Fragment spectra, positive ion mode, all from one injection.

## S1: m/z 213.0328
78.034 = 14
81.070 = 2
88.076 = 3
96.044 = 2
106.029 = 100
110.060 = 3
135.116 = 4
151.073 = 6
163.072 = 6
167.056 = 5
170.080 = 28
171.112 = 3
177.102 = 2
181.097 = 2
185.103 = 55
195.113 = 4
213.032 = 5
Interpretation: No confident match or formula. RT 1.4 min.

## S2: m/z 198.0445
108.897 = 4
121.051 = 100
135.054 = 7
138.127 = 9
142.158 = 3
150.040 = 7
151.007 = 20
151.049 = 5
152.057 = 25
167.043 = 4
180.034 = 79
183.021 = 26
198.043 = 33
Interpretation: Ion C6H8N5OS+, likely [M+H]+ of C6H7N5OS; structure open. (p = 0.96). RT 1.1 min.
Chance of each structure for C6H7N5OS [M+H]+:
2-methylsulfinyl-7H-purin-6-amine, CS(=O)c1nc(N)c2[nH]cnc2n1: 0.09
C[S+]([O-])c1nc(N)nc2[nH]cnc12 (in silico): 0.03
other: 0.88
Peak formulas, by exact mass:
198.043 = C6H8N5OS+ precursor
183.021 = C5H5N5OS+•
180.034 = C6H6N5S+
152.057 = C5H6N5O+
151.007 = C5H3N4S+
150.040 = C5H4N5O+
121.051 = C5H5N4+

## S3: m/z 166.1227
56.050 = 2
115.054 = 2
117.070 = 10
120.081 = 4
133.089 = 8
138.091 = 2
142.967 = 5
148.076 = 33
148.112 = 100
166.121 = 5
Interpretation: Ion formula C10H16NO+; adduct and structure open. (p = 1.00). RT 1.4 min.
Peak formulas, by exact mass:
166.121 = C10H16NO+ precursor
148.112 = C10H14N+
117.070 = C9H9+

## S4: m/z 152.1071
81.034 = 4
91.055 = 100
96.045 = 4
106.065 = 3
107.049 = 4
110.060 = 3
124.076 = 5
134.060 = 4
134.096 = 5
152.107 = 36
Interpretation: Ion formula C9H14NO+; adduct and structure open. (p = 1.00). RT 1.4 min.
Peak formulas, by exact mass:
152.107 = C9H14NO+ precursor
134.096 = C9H12N+
124.076 = C7H10NO+
107.049 = C7H7O+
91.055 = C7H7+

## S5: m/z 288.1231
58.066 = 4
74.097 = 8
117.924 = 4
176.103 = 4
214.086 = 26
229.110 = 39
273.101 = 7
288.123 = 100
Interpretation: Ion formula C16H18NO4+; adduct and structure open. (p = 1.00). RT 1.1 min.
Peak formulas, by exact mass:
288.123 = C16H18NO4+ precursor
273.101 = C15H15NO4+•
229.110 = C14H15NO2+•
214.086 = C13H12NO2+
74.097 = C4H12N+
58.066 = C3H8N+

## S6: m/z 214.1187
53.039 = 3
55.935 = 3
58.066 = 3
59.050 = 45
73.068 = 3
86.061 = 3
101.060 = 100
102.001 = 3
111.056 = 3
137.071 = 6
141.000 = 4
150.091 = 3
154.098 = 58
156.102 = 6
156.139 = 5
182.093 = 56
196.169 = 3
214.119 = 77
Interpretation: Ion formula C9H16N3O3+; adduct and structure open. (p = 0.99). RT 0.9 min.
Peak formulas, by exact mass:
214.119 = C9H16N3O3+ precursor
182.093 = C8H12N3O2+
154.098 = C7H12N3O+
137.071 = C7H9N2O+
101.060 = C5H9O2+
59.050 = C3H7O+

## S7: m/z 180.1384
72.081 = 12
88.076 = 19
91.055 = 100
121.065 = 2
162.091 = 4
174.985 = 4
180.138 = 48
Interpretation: Ion formula C11H18NO+; adduct and structure open. Class: Benzene and substituted derivatives. (p = 1.00). RT 1.1 min.
Peak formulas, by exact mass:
180.138 = C11H18NO+ precursor
91.055 = C7H7+
88.076 = C4H10NO+
72.081 = C4H10N+

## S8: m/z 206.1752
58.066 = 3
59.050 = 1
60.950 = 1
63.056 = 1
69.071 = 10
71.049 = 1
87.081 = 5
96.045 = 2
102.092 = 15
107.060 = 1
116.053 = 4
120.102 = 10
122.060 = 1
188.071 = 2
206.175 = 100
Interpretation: Ion formula C10H24NO3+; adduct and structure open. (p = 0.99). RT 0.9 min.
Chance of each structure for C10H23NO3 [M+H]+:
OCCCCCN(CCO)CCCO (in silico): 0.10
other: 0.90
Peak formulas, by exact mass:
206.175 = C10H24NO3+ precursor
120.102 = C5H14NO2+
102.092 = C5H12NO+
87.081 = C5H11O+
71.049 = C4H7O+
69.071 = C5H9+
59.050 = C3H7O+
58.066 = C3H8N+

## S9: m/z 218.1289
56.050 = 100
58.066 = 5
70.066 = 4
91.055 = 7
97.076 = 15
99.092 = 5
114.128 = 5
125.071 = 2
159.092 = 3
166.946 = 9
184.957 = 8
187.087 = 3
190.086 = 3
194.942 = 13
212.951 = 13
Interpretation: [M+H]+ of C12H15N3O: Noramidopyrine, CNc1c(C)n(C)n(-c2ccccc2)c1=O. (p = 0.90). RT 1.4 min.
Chance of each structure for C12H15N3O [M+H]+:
Noramidopyrine, CNc1c(C)n(C)n(-c2ccccc2)c1=O: 0.90
other: 0.10
Peak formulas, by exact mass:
99.092 = C5H11N2+
97.076 = C5H9N2+
91.055 = C7H7+
58.066 = C3H8N+
56.050 = C3H6N+

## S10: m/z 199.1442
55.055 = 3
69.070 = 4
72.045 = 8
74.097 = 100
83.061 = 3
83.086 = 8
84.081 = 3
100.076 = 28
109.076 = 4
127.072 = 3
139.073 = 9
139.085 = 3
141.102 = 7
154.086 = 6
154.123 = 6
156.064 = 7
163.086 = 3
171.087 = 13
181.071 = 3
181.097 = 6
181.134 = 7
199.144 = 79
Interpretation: Ion formula C10H19N2O2+; adduct and structure open. (p = 0.95). RT 0.8 min.
Peak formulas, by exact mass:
199.144 = C10H19N2O2+ precursor
181.134 = C10H17N2O+
154.123 = C9H16NO+
154.086 = C8H12NO2+
141.102 = C7H13N2O+
109.076 = C6H9N2+
100.076 = C5H10NO+
83.086 = C6H11+
74.097 = C4H12N+
72.045 = C3H6NO+

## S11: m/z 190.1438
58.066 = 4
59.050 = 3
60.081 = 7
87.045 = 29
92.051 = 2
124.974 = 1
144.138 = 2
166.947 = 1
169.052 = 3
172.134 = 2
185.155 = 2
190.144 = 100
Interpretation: Ion formula C9H20NO3+; adduct and structure open. (p = 1.00). RT 0.8 min.
Peak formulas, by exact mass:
190.144 = C9H20NO3+ precursor
172.134 = C9H18NO2+
144.138 = C8H18NO+
87.045 = C4H7O2+
60.081 = C3H10N+
59.050 = C3H7O+
58.066 = C3H8N+

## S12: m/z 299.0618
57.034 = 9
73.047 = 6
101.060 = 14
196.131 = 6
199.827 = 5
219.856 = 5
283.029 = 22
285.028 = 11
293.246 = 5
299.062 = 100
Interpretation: No annotation. RT 1.4 min.

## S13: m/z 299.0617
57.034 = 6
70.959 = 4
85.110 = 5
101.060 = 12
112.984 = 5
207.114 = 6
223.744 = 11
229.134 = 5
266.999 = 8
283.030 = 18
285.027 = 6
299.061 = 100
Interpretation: No confident match or formula. RT 1.3 min.

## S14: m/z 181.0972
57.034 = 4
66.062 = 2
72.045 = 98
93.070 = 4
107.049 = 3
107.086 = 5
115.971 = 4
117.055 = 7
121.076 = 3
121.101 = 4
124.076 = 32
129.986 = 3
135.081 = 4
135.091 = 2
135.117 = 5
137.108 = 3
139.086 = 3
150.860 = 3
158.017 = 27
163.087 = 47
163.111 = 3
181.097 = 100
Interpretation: Ion formula C9H13N2O2+; adduct and structure open. (p = 1.00). RT 0.8 min.
Peak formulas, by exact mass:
181.097 = C9H13N2O2+ precursor
163.087 = C9H11N2O+
124.076 = C7H10NO+
107.086 = C8H11+
93.070 = C7H9+
72.045 = C3H6NO+

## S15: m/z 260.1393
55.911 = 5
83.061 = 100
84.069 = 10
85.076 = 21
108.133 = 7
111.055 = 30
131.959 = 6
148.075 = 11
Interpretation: Best ion formula, uncertain: C14H18N3O2+. (p = 0.80). RT 1.4 min.
Peak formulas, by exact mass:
148.075 = C9H10NO+
111.055 = C5H7N2O+
85.076 = C4H9N2+
83.061 = C4H7N2+

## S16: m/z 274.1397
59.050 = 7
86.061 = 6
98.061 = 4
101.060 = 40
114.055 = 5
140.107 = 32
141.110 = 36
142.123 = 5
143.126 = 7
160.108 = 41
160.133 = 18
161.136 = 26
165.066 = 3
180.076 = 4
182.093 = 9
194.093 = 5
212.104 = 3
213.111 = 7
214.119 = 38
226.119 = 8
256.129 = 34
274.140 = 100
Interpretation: Ion C11H20N3O5+; neutral C11H19N3O5, RDBE 4; structure open. RT 0.8 min.
Peak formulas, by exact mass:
274.140 = C11H20N3O5+ precursor
256.129 = C11H18N3O4+
226.119 = C10H16N3O3+
214.119 = C9H16N3O3+
213.111 = C9H15N3O3+•
194.093 = C9H12N3O2+
182.093 = C8H12N3O2+
180.076 = C8H10N3O2+
165.066 = C8H9N2O2+
160.133 = C8H18NO2+
160.108 = C6H14N3O2+
142.123 = C8H16NO+
140.107 = C8H14NO+
114.055 = C5H8NO2+
101.060 = C5H9O2+
98.061 = C5H8NO+
86.061 = C4H8NO+
59.050 = C3H7O+

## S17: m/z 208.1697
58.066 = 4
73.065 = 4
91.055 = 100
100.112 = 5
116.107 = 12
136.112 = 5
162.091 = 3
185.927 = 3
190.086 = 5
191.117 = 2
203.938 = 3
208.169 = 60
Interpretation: Ion formula C13H22NO+; adduct and structure open. (p = 1.00). RT 1.4 min.
Chance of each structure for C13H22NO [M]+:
C[N+](C)(CCCCO)Cc1ccccc1 (in silico): 0.14
CCC(O)C[N+](C)(C)Cc1ccccc1 (in silico): 0.08
other: 0.78
Peak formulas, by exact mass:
208.169 = C13H22NO+ precursor
136.112 = C9H14N+
116.107 = C6H14NO+
100.112 = C6H14N+
91.055 = C7H7+
58.066 = C3H8N+

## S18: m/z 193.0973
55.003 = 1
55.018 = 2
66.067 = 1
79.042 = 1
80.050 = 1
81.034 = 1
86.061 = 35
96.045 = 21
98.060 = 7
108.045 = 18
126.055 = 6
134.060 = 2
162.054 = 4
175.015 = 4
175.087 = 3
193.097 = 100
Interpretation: Ion formula C10H13N2O2+; adduct and structure open. (p = 0.96). RT 1.0 min.
Peak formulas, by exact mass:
193.097 = C10H13N2O2+ precursor
175.087 = C10H11N2O+
134.060 = C8H8NO+
126.055 = C6H8NO2+
108.045 = C6H6NO+
98.060 = C5H8NO+
96.045 = C5H6NO+
86.061 = C4H8NO+
80.050 = C5H6N+
55.018 = C3H3O+

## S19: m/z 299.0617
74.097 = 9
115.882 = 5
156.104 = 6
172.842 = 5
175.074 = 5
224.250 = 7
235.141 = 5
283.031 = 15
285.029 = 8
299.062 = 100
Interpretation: Unassigned. RT 1.0 min.

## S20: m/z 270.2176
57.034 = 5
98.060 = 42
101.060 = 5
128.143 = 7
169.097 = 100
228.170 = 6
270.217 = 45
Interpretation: [M+H]+ of C14H27N3O2: pramiracetam, CC(C)N(CCNC(=O)CN1CCCC1=O)C(C)C. (p = 0.99). RT 1.0 min.
Chance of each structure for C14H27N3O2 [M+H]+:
pramiracetam, CC(C)N(CCNC(=O)CN1CCCC1=O)C(C)C: 0.99
other: 0.01
Peak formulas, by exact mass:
270.217 = C14H28N3O2+ precursor
228.170 = C11H22N3O2+
169.097 = C8H13N2O2+ (*CCNC(=O)CN1CCCC1=O)
128.143 = C8H18N+ (*CCN(C(C)C)C(C)C)
101.060 = C5H9O2+
98.060 = C5H8NO+ (*CN1CCCC1=O)
57.034 = C3H5O+

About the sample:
Source given for the study: environmental samples
Mass spectrometer: Q Exactive HF
Preparation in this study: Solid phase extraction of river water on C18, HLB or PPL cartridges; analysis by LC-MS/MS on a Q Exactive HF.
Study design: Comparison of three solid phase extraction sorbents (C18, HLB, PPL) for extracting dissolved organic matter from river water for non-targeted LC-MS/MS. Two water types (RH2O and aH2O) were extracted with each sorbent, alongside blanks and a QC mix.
Extract: PPL solid phase extraction
Material: river water dissolved organic matter
Project: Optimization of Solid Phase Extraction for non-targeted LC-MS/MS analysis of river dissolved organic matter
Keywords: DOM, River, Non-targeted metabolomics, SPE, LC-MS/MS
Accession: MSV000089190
